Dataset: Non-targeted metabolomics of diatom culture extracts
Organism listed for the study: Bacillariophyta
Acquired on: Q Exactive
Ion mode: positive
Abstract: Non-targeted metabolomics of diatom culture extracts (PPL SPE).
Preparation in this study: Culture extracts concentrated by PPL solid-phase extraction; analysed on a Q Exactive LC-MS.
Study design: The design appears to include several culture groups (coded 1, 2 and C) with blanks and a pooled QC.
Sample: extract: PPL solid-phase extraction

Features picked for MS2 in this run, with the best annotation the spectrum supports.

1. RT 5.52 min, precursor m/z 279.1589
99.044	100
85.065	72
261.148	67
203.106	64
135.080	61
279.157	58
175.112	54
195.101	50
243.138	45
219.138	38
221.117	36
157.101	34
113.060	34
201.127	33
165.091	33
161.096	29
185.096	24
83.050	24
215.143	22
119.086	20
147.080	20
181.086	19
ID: Unknown.

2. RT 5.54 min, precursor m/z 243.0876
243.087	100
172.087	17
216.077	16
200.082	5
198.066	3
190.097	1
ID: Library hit: lumichrome; C12H10N4O2; [M+H]+; Cc1cc2nc3[nH]c(=O)[nH]c(=O)c3nc2cc1C. No standard was run, so an isomer is possible.
Annotated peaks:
  172.087 = C10H10N3+
  198.066 = C11H8N3O+
  200.082 = C11H10N3O+
  216.077 = C11H10N3O2+
  243.087 = C12H11N4O2+ precursor

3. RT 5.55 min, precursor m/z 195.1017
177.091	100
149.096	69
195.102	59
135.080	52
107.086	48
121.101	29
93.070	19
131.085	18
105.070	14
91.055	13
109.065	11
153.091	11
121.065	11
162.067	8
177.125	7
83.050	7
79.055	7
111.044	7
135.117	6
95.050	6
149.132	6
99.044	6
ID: The ion is C11H15O3+. May be an in-source fragment of 1.
Annotated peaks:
  79.055 = C6H7+
  83.050 = C5H7O+
  91.055 = C7H7+
  93.070 = C7H9+
  95.050 = C6H7O+
  99.044 = C5H7O2+
  105.070 = C8H9+
  107.086 = C8H11+
  109.065 = C7H9O+
  111.044 = C6H7O2+
  121.065 = C8H9O+
  131.085 = C10H11+
  153.091 = C9H13O2+
  177.091 = C11H13O2+
  195.102 = C11H15O3+ precursor

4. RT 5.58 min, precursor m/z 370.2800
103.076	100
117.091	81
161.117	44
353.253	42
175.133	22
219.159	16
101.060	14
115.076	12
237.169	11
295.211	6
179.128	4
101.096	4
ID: C17H40NO7+; most likely C17H36O7 as [M+NH4]+. No structure assigned. Likely class: Organooxygen compounds.
Annotated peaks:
  101.060 = C5H9O2+
  101.096 = C6H13O+
  103.076 = C5H11O2+
  115.076 = C6H11O2+
  117.091 = C6H13O2+
  161.117 = C8H17O3+
  175.133 = C9H19O3+
  179.128 = C8H19O4+
  237.169 = C11H25O5+
  295.211 = C14H31O6+
  353.253 = C17H37O7+
Ranked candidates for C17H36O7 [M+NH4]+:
  CC(O)COC(C)COC(C)COC(C)COC(C)COCCO (in silico) 7%
  OCCCOCCCOCCCOCCCOCCOCCCO (in silico) 3%
  none of these 90%

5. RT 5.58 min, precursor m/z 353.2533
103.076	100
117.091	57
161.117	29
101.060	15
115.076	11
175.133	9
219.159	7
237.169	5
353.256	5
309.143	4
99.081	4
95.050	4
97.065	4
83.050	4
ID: C17H37O7+; most likely C17H36O7 as [M+H]+. No structure assigned. Likely class: Organooxygen compounds.
Annotated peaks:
  83.050 = C5H7O+
  95.050 = C6H7O+
  97.065 = C6H9O+
  99.081 = C6H11O+
  101.060 = C5H9O2+
  103.076 = C5H11O2+
  115.076 = C6H11O2+
  117.091 = C6H13O2+
  161.117 = C8H17O3+
  175.133 = C9H19O3+
  219.159 = C11H23O4+
  237.169 = C11H25O5+
  353.256 = C17H37O7+ precursor
Ranked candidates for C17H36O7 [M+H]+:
  CC(O)COC(C)COC(C)COC(C)COC(C)COCCO (in silico) 6%
  CC(CO)OCC(C)OCC(C)OCC(C)OCC(C)OCCO (in silico) 6%
  none of these 88%

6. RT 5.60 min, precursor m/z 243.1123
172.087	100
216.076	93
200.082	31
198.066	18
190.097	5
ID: Unknown.

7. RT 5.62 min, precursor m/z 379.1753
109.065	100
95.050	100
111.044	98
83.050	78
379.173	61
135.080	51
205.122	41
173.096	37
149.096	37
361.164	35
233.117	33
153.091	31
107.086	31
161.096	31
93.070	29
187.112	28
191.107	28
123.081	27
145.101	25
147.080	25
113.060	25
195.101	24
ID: No annotation.

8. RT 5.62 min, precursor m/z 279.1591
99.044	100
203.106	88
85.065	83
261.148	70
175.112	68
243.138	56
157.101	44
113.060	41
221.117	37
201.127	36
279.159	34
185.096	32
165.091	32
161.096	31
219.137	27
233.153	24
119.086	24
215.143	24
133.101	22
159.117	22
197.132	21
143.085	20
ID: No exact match. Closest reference: Dihydroartemisinin, CC1CCC2C(C)C(O)OC3OC4(C)CCC1C32OO4 ([M+H-H2O]+ 267.1591), shifted by +12.0000 (+C). That gives C16H23O4+. The formula is firmer than the structure.
Annotated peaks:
  85.065 = C5H9O+
  119.086 = C9H11+
  143.085 = C11H11+
  157.101 = C12H13+
  159.117 = C12H15+
  161.096 = C11H13O+
  175.112 = C12H15O+
  185.096 = C13H13O+
  197.132 = C15H17+
  201.127 = C14H17O+
  203.106 = C13H15O2+
  215.143 = C15H19O+
  233.153 = C15H21O2+
  243.138 = C16H19O2+
  261.148 = C16H21O3+
  279.159 = C16H23O4+ precursor

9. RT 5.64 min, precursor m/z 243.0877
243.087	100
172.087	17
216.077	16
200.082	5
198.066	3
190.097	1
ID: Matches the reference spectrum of lumichrome. Formula C12H10N4O2, ion [M+H]+, structure Cc1cc2nc3[nH]c(=O)[nH]c(=O)c3nc2cc1C. (Organoheterocyclic compounds / Pteridines and derivatives).
Annotated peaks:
  172.087 = C10H10N3+
  198.066 = C11H8N3O+
  200.082 = C11H10N3O+
  216.077 = C11H10N3O2+
  243.087 = C12H11N4O2+ precursor

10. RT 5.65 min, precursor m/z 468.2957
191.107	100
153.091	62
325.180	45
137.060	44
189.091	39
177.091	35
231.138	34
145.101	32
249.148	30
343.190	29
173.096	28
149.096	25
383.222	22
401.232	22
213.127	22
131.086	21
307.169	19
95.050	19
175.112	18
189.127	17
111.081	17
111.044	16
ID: C25H42NO7+; most likely C25H38O7 as [M+NH4]+. No structure assigned.
Annotated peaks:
  95.050 = C6H7O+
  111.044 = C6H7O2+
  111.081 = C7H11O+
  131.086 = C10H11+
  137.060 = C8H9O2+
  153.091 = C9H13O2+
  173.096 = C12H13O+
  175.112 = C12H15O+
  177.091 = C11H13O2+
  189.091 = C12H13O2+
  189.127 = C13H17O+
  191.107 = C12H15O2+
  213.127 = C15H17O+
  231.138 = C15H19O2+
  249.148 = C15H21O3+
  383.222 = C24H31O4+
  401.232 = C24H33O5+

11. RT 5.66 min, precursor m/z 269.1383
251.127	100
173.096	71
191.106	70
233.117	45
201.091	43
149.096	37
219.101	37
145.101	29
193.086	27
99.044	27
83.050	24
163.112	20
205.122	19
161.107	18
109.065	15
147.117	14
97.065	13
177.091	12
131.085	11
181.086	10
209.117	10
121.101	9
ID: The ion is C14H21O5+.
Annotated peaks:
  83.050 = C5H7O+
  97.065 = C6H9O+
  99.044 = C5H7O2+
  109.065 = C7H9O+
  131.085 = C10H11+
  147.117 = C11H15+
  163.112 = C11H15O+
  173.096 = C12H13O+
  177.091 = C11H13O2+
  181.086 = C10H13O3+
  191.106 = C12H15O2+
  193.086 = C11H13O3+
  201.091 = C13H13O2+
  205.122 = C13H17O2+
  209.117 = C12H17O3+
  219.101 = C13H15O3+
  233.117 = C14H17O3+
  251.127 = C14H19O4+

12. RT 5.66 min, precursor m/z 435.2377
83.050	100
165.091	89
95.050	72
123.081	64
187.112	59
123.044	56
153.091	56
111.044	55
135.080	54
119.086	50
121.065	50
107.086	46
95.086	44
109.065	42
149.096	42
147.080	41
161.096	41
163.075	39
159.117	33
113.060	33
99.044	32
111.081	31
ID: The ion is C24H35O7+.
Annotated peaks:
  83.050 = C5H7O+
  95.050 = C6H7O+
  95.086 = C7H11+
  99.044 = C5H7O2+
  107.086 = C8H11+
  109.065 = C7H9O+
  111.044 = C6H7O2+
  111.081 = C7H11O+
  113.060 = C6H9O2+
  119.086 = C9H11+
  121.065 = C8H9O+
  123.044 = C7H7O2+
  147.080 = C10H11O+
  153.091 = C9H13O2+
  159.117 = C12H15+
  161.096 = C11H13O+
  163.075 = C10H11O2+
  165.091 = C10H13O2+
  187.112 = C13H15O+

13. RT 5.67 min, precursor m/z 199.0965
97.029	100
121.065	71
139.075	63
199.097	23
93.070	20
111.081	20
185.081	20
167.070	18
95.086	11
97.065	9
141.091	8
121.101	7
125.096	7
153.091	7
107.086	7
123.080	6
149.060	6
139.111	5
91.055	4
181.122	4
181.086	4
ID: C10H15O4+; most likely C10H14O4 as [M+H]+. No structure assigned.
Annotated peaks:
  91.055 = C7H7+
  93.070 = C7H9+
  95.086 = C7H11+
  97.029 = C5H5O2+
  97.065 = C6H9O+
  107.086 = C8H11+
  111.081 = C7H11O+
  121.065 = C8H9O+
  125.096 = C8H13O+
  139.075 = C8H11O2+
  141.091 = C8H13O2+
  149.060 = C9H9O2+
  153.091 = C9H13O2+
  167.070 = C9H11O3+
  181.086 = C10H13O3+
  185.081 = C9H13O4+
  199.097 = C10H15O4+ precursor

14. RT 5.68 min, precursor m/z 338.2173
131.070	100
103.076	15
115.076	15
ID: C15H32NO7+; most likely C15H28O7 as [M+NH4]+. No structure assigned.
Annotated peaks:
  103.076 = C5H11O2+
  115.076 = C6H11O2+
  131.070 = C6H11O3+

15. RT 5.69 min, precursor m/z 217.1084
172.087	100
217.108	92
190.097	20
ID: C11H13N4O+; most likely C11H12N4O as [M+H]+. No structure assigned.
Annotated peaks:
  172.087 = C10H10N3+
  190.097 = C10H12N3O+
  217.108 = C11H13N4O+ precursor

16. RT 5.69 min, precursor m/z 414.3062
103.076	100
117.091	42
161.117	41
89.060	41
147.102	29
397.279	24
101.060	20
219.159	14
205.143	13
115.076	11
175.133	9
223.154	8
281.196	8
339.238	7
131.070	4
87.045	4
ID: C19H44NO8+; most likely C19H40O8 as [M+NH4]+. No structure assigned. Likely class: Organooxygen compounds.
Annotated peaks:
  87.045 = C4H7O2+
  89.060 = C4H9O2+
  101.060 = C5H9O2+
  103.076 = C5H11O2+
  115.076 = C6H11O2+
  117.091 = C6H13O2+
  131.070 = C6H11O3+
  147.102 = C7H15O3+
  161.117 = C8H17O3+
  175.133 = C9H19O3+
  205.143 = C10H21O4+
  219.159 = C11H23O4+
  223.154 = C10H23O5+
  281.196 = C13H29O6+
  339.238 = C16H35O7+
  397.279 = C19H41O8+

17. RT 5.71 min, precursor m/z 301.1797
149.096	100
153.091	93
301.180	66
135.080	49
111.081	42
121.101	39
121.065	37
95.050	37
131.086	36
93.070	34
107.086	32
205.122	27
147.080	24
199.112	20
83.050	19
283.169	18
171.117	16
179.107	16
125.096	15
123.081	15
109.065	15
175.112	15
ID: The ion is C19H25O3+.
Annotated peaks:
  83.050 = C5H7O+
  93.070 = C7H9+
  95.050 = C6H7O+
  107.086 = C8H11+
  109.065 = C7H9O+
  111.081 = C7H11O+
  121.065 = C8H9O+
  125.096 = C8H13O+
  131.086 = C10H11+
  147.080 = C10H11O+
  153.091 = C9H13O2+
  171.117 = C13H15+
  175.112 = C12H15O+
  179.107 = C11H15O2+
  199.112 = C14H15O+
  205.122 = C13H17O2+
  283.169 = C19H23O2+
  301.180 = C19H25O3+ precursor

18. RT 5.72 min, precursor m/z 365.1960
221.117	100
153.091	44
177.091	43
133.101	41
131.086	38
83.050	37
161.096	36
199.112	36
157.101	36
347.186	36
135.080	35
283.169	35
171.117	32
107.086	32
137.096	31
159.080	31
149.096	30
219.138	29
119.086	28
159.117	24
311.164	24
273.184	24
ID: C20H29O6+; most likely C20H28O6 as [M+H]+. No structure assigned.
Annotated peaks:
  83.050 = C5H7O+
  107.086 = C8H11+
  119.086 = C9H11+
  131.086 = C10H11+
  137.096 = C9H13O+
  153.091 = C9H13O2+
  157.101 = C12H13+
  159.080 = C11H11O+
  159.117 = C12H15+
  161.096 = C11H13O+
  171.117 = C13H15+
  177.091 = C11H13O2+
  199.112 = C14H15O+
  219.138 = C14H19O2+
  221.117 = C13H17O3+
  273.184 = C18H25O2+
  283.169 = C19H23O2+
  311.164 = C20H23O3+
  347.186 = C20H27O5+

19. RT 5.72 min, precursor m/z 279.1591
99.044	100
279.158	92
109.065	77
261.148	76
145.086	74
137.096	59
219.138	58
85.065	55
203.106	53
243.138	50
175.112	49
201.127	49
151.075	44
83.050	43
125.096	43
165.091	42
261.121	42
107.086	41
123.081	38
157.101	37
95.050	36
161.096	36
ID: The ion is C16H23O4+.
Annotated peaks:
  83.050 = C5H7O+
  85.065 = C5H9O+
  95.050 = C6H7O+
  99.044 = C5H7O2+
  107.086 = C8H11+
  109.065 = C7H9O+
  125.096 = C8H13O+
  137.096 = C9H13O+
  151.075 = C9H11O2+
  157.101 = C12H13+
  161.096 = C11H13O+
  165.091 = C10H13O2+
  175.112 = C12H15O+
  201.127 = C14H17O+
  203.106 = C13H15O2+
  219.138 = C14H19O2+
  243.138 = C16H19O2+
  261.148 = C16H21O3+
  279.158 = C16H23O4+ precursor

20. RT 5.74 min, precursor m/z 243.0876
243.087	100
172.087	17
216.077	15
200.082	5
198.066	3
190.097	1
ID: C12H10N4O2, seen as [M+H]+. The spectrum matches lumichrome, Cc1cc2nc3[nH]c(=O)[nH]c(=O)c3nc2cc1C (MSI level 2). Isomers are not excluded. Class: Organoheterocyclic compounds / Pteridines and derivatives.
Annotated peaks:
  172.087 = C10H10N3+
  198.066 = C11H8N3O+
  200.082 = C11H10N3O+
  216.077 = C11H10N3O2+
  243.087 = C12H11N4O2+ precursor

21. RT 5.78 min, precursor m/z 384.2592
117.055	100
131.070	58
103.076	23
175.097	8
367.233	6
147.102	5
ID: C17H38NO8+; most likely C17H34O8 as [M+NH4]+. No structure assigned.
Annotated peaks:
  103.076 = C5H11O2+
  117.055 = C5H9O3+
  131.070 = C6H11O3+
  147.102 = C7H15O3+
  175.097 = C8H15O4+
  367.233 = C17H35O8+

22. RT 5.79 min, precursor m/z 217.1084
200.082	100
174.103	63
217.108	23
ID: The ion is C11H13N4O+.
Annotated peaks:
  174.103 = C10H12N3+
  200.082 = C11H10N3O+
  217.108 = C11H13N4O+ precursor

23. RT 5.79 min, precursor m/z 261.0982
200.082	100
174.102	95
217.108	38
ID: Tentative composition C12H13N4O3+.
Annotated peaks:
  174.102 = C10H12N3+
  200.082 = C11H10N3O+
  217.108 = C11H13N4O+

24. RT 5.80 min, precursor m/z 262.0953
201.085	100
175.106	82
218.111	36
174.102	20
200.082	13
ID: No annotation.

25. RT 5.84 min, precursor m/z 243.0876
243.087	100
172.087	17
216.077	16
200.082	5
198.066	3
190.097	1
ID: Putatively lumichrome (C12H10N4O2, [M+H]+): Cc1cc2nc3[nH]c(=O)[nH]c(=O)c3nc2cc1C.
Annotated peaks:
  172.087 = C10H10N3+
  198.066 = C11H8N3O+
  200.082 = C11H10N3O+
  216.077 = C11H10N3O2+
  243.087 = C12H11N4O2+ precursor
